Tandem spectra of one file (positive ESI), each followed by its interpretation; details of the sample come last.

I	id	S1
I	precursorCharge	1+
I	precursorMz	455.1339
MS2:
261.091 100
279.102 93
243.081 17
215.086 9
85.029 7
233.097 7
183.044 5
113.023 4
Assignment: Likely formula C24H22O9 ([M+H]+, ion C24H23O9+). Confidence 0.98. It comes off at 3.4 min.
Assigned peaks: 279.102 C18H15O3+; 261.091 C18H13O2+; 243.081 C18H11O+; 233.097 C17H13O+; 215.086 C17H11+; 183.044 C12H7O2+; 85.029 C4H5O2+
Possible structures for C24H22O9 [M+H]+ (probability): Echoside C, O=C(O)C1OC(Oc2c(-c3ccccc3)cc(O)c(-c3ccccc3)c2O)C(O)C(O)C1O (8%); O=C(O)C1OC(Oc2cc(-c3ccccc3)c(O)c(O)c2-c2ccccc2)C(O)C(O)C1O (4%); something else (88%)

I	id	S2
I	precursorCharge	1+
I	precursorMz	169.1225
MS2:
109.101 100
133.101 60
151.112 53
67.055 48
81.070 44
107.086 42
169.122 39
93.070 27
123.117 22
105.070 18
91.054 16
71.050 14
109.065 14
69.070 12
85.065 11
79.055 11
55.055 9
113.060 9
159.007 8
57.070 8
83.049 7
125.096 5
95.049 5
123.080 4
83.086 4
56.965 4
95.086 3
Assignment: The ion is C10H17O2+. Confidence 1.00. It comes off at 3.7 min.
Assigned peaks: 169.122 C10H17O2+ precursor; 151.112 C10H15O+; 133.101 C10H13+; 125.096 C8H13O+; 123.117 C9H15+; 123.080 C8H11O+; 113.060 C6H9O2+; 109.101 C8H13+; 109.065 C7H9O+; 107.086 C8H11+; 105.070 C8H9+; 95.049 C6H7O+; 93.070 C7H9+; 91.054 C7H7+; 85.065 C5H9O+; 83.086 C6H11+; 83.049 C5H7O+; 81.070 C6H9+; 79.055 C6H7+; 71.050 C4H7O+; 69.070 C5H9+; 67.055 C5H7+; 57.070 C4H9+; 55.055 C4H7+

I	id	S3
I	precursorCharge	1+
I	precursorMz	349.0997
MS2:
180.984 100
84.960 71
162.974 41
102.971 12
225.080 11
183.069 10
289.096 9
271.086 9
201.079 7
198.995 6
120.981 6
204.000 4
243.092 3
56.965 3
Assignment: Unassigned. It comes off at 3.7 min.

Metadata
Acquired on: Q Exactive
Preparation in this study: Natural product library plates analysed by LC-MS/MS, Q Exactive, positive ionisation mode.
Material: natural product library plate
Method: Q Exactive, positive mode
Data set: NIH NPAC ACONN Natural Products - Q-Exactive - Positive
Keywords: Natural Products
MassIVE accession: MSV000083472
